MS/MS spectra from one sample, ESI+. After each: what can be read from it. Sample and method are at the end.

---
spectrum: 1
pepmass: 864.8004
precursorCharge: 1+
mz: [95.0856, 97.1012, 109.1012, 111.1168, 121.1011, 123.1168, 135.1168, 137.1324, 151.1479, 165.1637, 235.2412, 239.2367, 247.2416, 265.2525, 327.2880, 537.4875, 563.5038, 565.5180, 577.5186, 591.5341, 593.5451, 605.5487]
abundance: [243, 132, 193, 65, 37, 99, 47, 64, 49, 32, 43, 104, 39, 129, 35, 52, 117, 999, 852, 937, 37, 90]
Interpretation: [M+NH4]+ of TG 51:1, C54H102O6 (rule-based lipid annotation). tR 71.6 min.
Peak assignments: 605.5487 C39H73O4+ | 591.5341 C38H71O4+ | 577.5186 C37H69O4+ | 565.5180 C36H69O4+ | 563.5038 C36H67O4+ | 537.4875 C34H65O4+ | 265.2525 C18H33O+ | 239.2367 C16H31O+ | 235.2412 C17H31+ | 151.1479 C11H19+ | 137.1324 C10H17+ | 135.1168 C10H15+ | 123.1168 C9H15+ | 111.1168 C8H15+ | 109.1012 C8H13+ | 97.1012 C7H13+ | 95.0856 C7H11+

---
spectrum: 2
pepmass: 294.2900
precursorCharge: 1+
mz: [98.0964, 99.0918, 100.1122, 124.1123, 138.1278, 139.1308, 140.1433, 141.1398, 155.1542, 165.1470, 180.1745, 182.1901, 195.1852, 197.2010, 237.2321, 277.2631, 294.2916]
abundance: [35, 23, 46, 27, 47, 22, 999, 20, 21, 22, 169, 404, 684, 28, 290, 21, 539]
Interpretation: Ion C18H36N3+, likely [M+H]+ of C18H35N3; structure open. tR 78.6 min.
Peak assignments: 294.2916 C18H36N3+ (precursor) | 237.2321 C15H29N2+ (C3H7N lost) | 195.1852 C12H23N2+ (C6H13N lost) | 182.1901 C12H24N+ | 180.1745 C12H22N+ | 140.1433 C9H18N+ | 138.1278 C9H16N+ | 100.1122 C6H14N+

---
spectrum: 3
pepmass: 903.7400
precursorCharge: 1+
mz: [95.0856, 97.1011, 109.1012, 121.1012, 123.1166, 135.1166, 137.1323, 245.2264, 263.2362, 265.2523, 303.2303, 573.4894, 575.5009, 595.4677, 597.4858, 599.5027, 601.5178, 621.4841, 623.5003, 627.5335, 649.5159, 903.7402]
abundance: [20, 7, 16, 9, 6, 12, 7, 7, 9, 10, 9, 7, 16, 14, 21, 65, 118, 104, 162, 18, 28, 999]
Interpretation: Ion C57H100NaO6+, likely [M+Na]+ of C57H100O6; structure open. tR 70.4 min.
Peak assignments: 903.7402 C57H100NaO6+ (precursor) | 595.4677 C37H64NaO4+ | 573.4894 C37H65O4+ | 265.2523 C18H33O+ | 263.2362 C18H31O+ | 245.2264 C18H29+ | 137.1323 C10H17+ | 135.1166 C10H15+ | 121.1012 C9H13+ | 109.1012 C8H13+ | 97.1011 C7H13+ | 95.0856 C7H11+

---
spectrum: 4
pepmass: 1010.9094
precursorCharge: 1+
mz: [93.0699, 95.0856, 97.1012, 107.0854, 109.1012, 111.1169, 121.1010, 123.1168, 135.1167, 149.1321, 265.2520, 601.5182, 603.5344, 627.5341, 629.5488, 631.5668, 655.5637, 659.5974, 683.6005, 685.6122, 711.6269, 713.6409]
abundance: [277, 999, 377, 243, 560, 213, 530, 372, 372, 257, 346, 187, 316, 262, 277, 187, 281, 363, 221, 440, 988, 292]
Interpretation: [M+NH4]+ of TG 62:5, C65H116O6 (rule-based lipid annotation). Sum composition; the individual chains are not resolved. tR 72.9 min.
Peak assignments: 713.6409 C47H85O4+ | 711.6269 C47H83O4+ | 685.6122 C45H81O4+ | 683.6005 C45H79O4+ | 659.5974 C43H79O4+ | 655.5637 C43H75O4+ | 631.5668 C41H75O4+ | 629.5488 C41H73O4+ | 627.5341 C41H71O4+ | 603.5344 C39H71O4+ | 601.5182 C39H69O4+ | 265.2520 C18H33O+ | 149.1321 C11H17+ | 135.1167 C10H15+ | 123.1168 C9H15+ | 121.1010 C9H13+ | 111.1169 C8H15+ | 109.1012 C8H13+ | 107.0854 C8H11+ | 97.1012 C7H13+ | 95.0856 C7H11+ | 93.0699 C7H9+

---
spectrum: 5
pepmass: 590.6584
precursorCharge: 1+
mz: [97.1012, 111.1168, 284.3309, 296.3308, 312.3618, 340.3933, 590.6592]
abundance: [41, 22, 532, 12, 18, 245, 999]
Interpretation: The ion is C41H84N+. Class: Organonitrogen compounds. tR 76.1 min.
Peak assignments: 590.6592 C41H84N+ (precursor) | 340.3933 C23H50N+ | 284.3309 C19H42N+ | 111.1168 C8H15+ | 97.1012 C7H13+
Structure candidates for C41H84N [M]+, most likely first: [(Z)-docos-13-enyl]-heptadecyl-dimethylazanium, CCCCCCCCC=CCCCCCCCCCCCC[N+](C)(C)CCCCCCCCCCCCCCCCC, p=0.20 | other, p=0.80

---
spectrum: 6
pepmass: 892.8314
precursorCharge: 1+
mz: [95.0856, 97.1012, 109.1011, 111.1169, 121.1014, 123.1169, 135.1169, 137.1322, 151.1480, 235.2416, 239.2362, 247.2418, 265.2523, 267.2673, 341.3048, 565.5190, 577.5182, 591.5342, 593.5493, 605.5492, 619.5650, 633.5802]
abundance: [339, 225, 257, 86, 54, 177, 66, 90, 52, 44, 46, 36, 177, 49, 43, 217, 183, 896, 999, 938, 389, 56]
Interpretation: Level 3: TG 53:1 | C56H106O6 | [M+NH4]+. tR 72.3 min.
Peak assignments: 633.5802 C41H77O4+ | 619.5650 C40H75O4+ | 605.5492 C39H73O4+ | 593.5493 C38H73O4+ | 591.5342 C38H71O4+ | 577.5182 C37H69O4+ | 565.5190 C36H69O4+ | 341.3048 C21H41O3+ | 267.2673 C18H35O+ | 265.2523 C18H33O+ | 239.2362 C16H31O+ | 235.2416 C17H31+ | 151.1480 C11H19+ | 137.1322 C10H17+ | 135.1169 C10H15+ | 123.1169 C9H15+ | 121.1014 C9H13+ | 111.1169 C8H15+ | 109.1011 C8H13+ | 97.1012 C7H13+ | 95.0856 C7H11+

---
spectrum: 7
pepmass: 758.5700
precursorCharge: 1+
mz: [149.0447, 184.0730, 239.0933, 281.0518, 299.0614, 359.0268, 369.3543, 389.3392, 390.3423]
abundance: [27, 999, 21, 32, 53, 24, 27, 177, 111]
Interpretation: phosphatidylcholine; PC 34:2; C42H80NO8P; [M+H]+. Sum composition; the individual chains are not resolved. tR 75.9 min.
Peak assignments: 389.3392 C26H45O2+ | 184.0730 C5H15NO4P+

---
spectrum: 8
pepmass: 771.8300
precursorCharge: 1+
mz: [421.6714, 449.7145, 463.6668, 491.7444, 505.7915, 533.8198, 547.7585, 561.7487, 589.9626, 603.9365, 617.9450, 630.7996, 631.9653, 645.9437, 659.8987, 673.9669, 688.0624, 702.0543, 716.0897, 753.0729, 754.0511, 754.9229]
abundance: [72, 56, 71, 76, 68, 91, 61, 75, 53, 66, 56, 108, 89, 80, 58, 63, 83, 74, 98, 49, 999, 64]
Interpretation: Unknown. tR 73.6 min.

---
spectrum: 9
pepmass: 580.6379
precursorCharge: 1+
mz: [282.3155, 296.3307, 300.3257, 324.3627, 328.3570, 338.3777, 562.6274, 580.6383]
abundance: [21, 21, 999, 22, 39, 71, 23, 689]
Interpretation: Ion C39H82NO+, likely [M+H]+ of C39H81NO; structure open. tR 73.5 min.
Peak assignments: 580.6383 C39H82NO+ (precursor) | 338.3777 C23H48N+ | 300.3257 C19H42NO+

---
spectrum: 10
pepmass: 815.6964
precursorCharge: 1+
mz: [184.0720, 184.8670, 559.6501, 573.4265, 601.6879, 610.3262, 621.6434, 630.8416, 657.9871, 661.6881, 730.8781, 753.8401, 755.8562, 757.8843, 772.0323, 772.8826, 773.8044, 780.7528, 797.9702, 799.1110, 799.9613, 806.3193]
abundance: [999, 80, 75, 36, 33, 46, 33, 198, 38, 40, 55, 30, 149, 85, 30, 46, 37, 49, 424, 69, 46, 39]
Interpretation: SM 42:1;O2, C47H95N2O6P, [M+H]+; sphingomyelin by its class-specific fragments. tR 81.9 min.
Peak assignments: 661.6881 C45H89O2+

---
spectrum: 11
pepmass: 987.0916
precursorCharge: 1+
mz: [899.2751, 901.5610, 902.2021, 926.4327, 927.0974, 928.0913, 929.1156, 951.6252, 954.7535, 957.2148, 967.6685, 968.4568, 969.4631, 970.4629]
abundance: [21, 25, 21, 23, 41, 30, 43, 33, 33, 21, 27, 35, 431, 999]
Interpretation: Unassigned. tR 77.2 min.

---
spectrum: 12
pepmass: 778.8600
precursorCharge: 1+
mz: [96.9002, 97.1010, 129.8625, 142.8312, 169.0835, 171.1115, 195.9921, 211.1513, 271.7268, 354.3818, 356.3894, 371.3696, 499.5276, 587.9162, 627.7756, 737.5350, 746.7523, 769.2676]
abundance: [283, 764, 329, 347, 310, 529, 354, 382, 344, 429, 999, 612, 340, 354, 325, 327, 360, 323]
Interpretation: Unknown. tR 73.1 min.

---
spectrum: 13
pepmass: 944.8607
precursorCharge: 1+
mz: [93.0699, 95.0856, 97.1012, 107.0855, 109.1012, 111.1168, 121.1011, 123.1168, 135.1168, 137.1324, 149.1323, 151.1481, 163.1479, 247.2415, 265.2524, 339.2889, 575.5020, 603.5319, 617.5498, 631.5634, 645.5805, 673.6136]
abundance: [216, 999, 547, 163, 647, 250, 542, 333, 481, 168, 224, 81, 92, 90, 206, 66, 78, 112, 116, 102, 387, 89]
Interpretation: Lipid: TG 57:3 (C60H110O6, [M+NH4]+). tR 72.5 min.
Peak assignments: 673.6136 C44H81O4+ | 645.5805 C42H77O4+ | 631.5634 C41H75O4+ | 617.5498 C40H73O4+ | 603.5319 C39H71O4+ | 575.5020 C37H67O4+ | 339.2889 C21H39O3+ | 265.2524 C18H33O+ | 247.2415 C18H31+ | 163.1479 C12H19+ | 151.1481 C11H19+ | 149.1323 C11H17+ | 137.1324 C10H17+ | 135.1168 C10H15+ | 123.1168 C9H15+ | 121.1011 C9H13+ | 111.1168 C8H15+ | 109.1012 C8H13+ | 107.0855 C8H11+ | 97.1012 C7H13+ | 95.0856 C7H11+ | 93.0699 C7H9+

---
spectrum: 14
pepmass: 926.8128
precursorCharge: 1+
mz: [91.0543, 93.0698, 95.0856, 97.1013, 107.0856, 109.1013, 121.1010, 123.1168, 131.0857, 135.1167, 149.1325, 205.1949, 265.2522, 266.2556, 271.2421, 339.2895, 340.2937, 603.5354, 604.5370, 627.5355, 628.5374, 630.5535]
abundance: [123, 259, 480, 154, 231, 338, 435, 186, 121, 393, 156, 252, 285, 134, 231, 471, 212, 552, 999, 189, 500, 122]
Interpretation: Lipid: TG 56:5 (C59H104O6, [M+NH4]+). Only the total of carbons and double bonds is known. tR 71.4 min.
Peak assignments: 627.5355 C41H71O4+ | 603.5354 C39H71O4+ | 339.2895 C21H39O3+ | 271.2421 C20H31+ | 265.2522 C18H33O+ | 205.1949 C15H25+ | 149.1325 C11H17+ | 135.1167 C10H15+ | 131.0857 C10H11+ | 123.1168 C9H15+ | 121.1010 C9H13+ | 109.1013 C8H13+ | 107.0856 C8H11+ | 97.1013 C7H13+ | 95.0856 C7H11+ | 93.0698 C7H9+ | 91.0543 C7H7+

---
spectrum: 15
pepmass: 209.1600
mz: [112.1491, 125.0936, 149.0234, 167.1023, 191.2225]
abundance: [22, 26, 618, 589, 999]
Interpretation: Unassigned. tR 80.5 min.

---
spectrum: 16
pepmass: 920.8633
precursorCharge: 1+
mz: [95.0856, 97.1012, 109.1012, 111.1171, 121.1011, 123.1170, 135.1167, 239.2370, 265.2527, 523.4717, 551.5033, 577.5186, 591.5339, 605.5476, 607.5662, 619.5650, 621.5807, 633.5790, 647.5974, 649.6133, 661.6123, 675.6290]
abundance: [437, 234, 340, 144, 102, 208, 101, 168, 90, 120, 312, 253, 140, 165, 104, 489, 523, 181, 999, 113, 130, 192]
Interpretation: Lipid: TG 55:1 (C58H110O6, [M+NH4]+). tR 73.1 min.
Peak assignments: 675.6290 C44H83O4+ | 661.6123 C43H81O4+ | 649.6133 C42H81O4+ | 647.5974 C42H79O4+ | 633.5790 C41H77O4+ | 621.5807 C40H77O4+ | 619.5650 C40H75O4+ | 607.5662 C39H75O4+ | 605.5476 C39H73O4+ | 591.5339 C38H71O4+ | 577.5186 C37H69O4+ | 551.5033 C35H67O4+ | 523.4717 C33H63O4+ | 265.2527 C18H33O+ | 239.2370 C16H31O+ | 135.1167 C10H15+ | 123.1170 C9H15+ | 121.1011 C9H13+ | 111.1171 C8H15+ | 109.1012 C8H13+ | 97.1012 C7H13+ | 95.0856 C7H11+

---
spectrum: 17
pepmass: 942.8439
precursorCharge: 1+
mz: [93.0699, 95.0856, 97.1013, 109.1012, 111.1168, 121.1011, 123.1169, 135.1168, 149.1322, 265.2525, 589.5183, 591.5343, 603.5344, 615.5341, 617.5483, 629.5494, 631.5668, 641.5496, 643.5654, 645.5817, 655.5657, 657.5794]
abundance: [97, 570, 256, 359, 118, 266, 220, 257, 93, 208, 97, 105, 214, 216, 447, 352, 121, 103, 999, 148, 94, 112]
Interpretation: Lipid: TG 57:4 (C60H108O6, [M+NH4]+). Only the total of carbons and double bonds is known. tR 72.0 min.
Peak assignments: 657.5794 C43H77O4+ | 655.5657 C43H75O4+ | 645.5817 C42H77O4+ | 643.5654 C42H75O4+ | 641.5496 C42H73O4+ | 631.5668 C41H75O4+ | 629.5494 C41H73O4+ | 617.5483 C40H73O4+ | 615.5341 C40H71O4+ | 603.5344 C39H71O4+ | 591.5343 C38H71O4+ | 589.5183 C38H69O4+ | 265.2525 C18H33O+ | 149.1322 C11H17+ | 135.1168 C10H15+ | 123.1169 C9H15+ | 121.1011 C9H13+ | 111.1168 C8H15+ | 109.1012 C8H13+ | 97.1013 C7H13+ | 95.0856 C7H11+ | 93.0699 C7H9+

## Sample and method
Organism: Homo sapiens
MS platform: LTQ Orbitrap Velos
Treatment: icMERS-CoV infection
Time: 12 h
Material: primary human airway epithelial cells
Method: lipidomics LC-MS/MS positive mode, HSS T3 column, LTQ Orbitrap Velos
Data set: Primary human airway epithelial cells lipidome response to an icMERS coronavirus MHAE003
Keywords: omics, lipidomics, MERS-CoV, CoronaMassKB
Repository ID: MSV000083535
